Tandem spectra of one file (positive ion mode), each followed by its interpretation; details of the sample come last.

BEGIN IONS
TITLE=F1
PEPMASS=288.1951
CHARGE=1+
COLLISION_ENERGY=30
91.0542 6 C7H7+
95.0501 9 C6H7O+
103.1125 4
107.0498 21 C7H7O+
119.0862 100 C9H11+
120.0898 7
135.0797 30
142.0130 4
243.2453 4
END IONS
Ion C18H26NO2+, likely [M+NH4]+ of C18H22O2; structure open. Likely class: Benzene and substituted derivatives. Retention time: 1316 s.
Ranked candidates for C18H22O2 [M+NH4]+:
- Dicumyl peroxide, CC(C)(OOC(C)(C)c1ccccc1)c1ccccc1: 0.10
- none of these: 0.90

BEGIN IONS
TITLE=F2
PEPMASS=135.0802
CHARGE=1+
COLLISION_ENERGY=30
71.9304 19
72.9378 32
84.9604 54
91.0551 44 C7H7+ loss of C2H4O
104.8991 21
107.0500 100 C7H7O+ loss of C2H4
135.0806 90 precursor
END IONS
Composition C9H11O+; not identified further. Retention time: 1319 s.

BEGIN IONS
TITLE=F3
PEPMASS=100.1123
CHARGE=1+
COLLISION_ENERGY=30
55.0552 73 C4H7+ loss of C2H7N
56.0502 18 C3H6N+ loss of C3H8
58.0294 9
59.0501 9
69.0342 8
70.0662 8 C4H8N+ loss of C2H6
72.0452 33
82.0296 15
83.0862 100 C6H11+ loss of NH3
END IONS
Ion C6H14N+, likely [M+H]+ of C6H13N; structure open. Retention time: 1321 s.
Ranked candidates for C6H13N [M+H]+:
- Cyclohexylamine, NC1CCCCC1: 0.43
- none of these: 0.57

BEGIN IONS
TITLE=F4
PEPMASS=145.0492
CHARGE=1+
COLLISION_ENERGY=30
98.0606 35
99.0442 100 C5H7O2+ loss of CH2O2
118.9682 39
END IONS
Composition C6H9O4+; not identified further. May be an in-source fragment. Retention time: 1318 s.

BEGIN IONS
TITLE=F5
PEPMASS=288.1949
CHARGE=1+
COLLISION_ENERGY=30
70.0656 4
91.0551 5 C7H7+
95.0501 6 C6H7O+
107.0498 22 C7H7O+
119.0862 100 C9H11+
135.0800 31 C9H11O+
150.8725 4
END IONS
Ion C18H26NO2+, likely [M+NH4]+ of C18H22O2; structure open. Likely class: Benzene and substituted derivatives. Retention time: 1329 s.
Ranked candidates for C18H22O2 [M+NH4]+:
- Dicumyl peroxide, CC(C)(OOC(C)(C)c1ccccc1)c1ccccc1: 0.10
- none of these: 0.90

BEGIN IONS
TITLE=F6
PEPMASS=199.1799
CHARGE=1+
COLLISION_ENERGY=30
55.0551 3
57.0708 5 C4H9+
69.0706 9 C5H9+
71.0504 4
72.0451 11 C3H6NO+
74.0970 100 C4H12N+
81.0706 7 C6H9+
83.0861 9 C6H11+
84.0351 2
95.0862 5 C7H11+
97.0653 3
100.0757 30 C5H10NO+ loss of C6H13N
107.0858 3
111.1176 6 C8H15+ loss of C3H8N2O
117.0664 4
121.1010 5 C9H13+ loss of C2H10N2O
123.1165 3
135.1174 2
140.9689 3
163.1483 5
199.1805 64 precursor
END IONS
Ion C11H23N2O+, likely [M+H]+ of C11H22N2O; structure open. Likely class: Organic carbonic acids and derivatives. Retention time: 1322 s.
Ranked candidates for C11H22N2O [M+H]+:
- 3-cyclohexyl-1,1-diethylurea, CCN(CC)C(=O)NC1CCCCC1: 0.27
- none of these: 0.73

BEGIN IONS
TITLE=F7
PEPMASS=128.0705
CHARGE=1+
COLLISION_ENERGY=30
52.9878 14
55.0551 15 C4H7+ loss of C2H3NO2
82.0657 78 C5H8N+ loss of CH2O2
83.0861 31
89.9592 13
100.0759 29 C5H10NO+ loss of CO
110.0609 14 C6H8NO+ loss of H2O
128.0709 100 precursor
END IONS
Composition C6H10NO2+; not identified further. Likely class: Carboxylic acids and derivatives. Retention time: 1323 s.

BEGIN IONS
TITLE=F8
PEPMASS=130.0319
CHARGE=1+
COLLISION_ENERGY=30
84.0454 100 C4H6NO+ loss of CH2S
84.9604 6
86.0069 18 C3H4NS+ loss of C2H4O
END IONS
Composition C5H8NOS+; not identified further. May be an in-source fragment. Retention time: 1319 s.

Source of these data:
Source: Homo sapiens
Acquired on: Agilent 6545 QTOF
Preparation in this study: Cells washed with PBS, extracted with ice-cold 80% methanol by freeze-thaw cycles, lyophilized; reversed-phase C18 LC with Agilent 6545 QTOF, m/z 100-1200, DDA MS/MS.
Strain: MDA-MB-231
Extract: 80% methanol
Material: breast cancer cells
Genotype: KDM2B knockdown (shKDM2B)
Sample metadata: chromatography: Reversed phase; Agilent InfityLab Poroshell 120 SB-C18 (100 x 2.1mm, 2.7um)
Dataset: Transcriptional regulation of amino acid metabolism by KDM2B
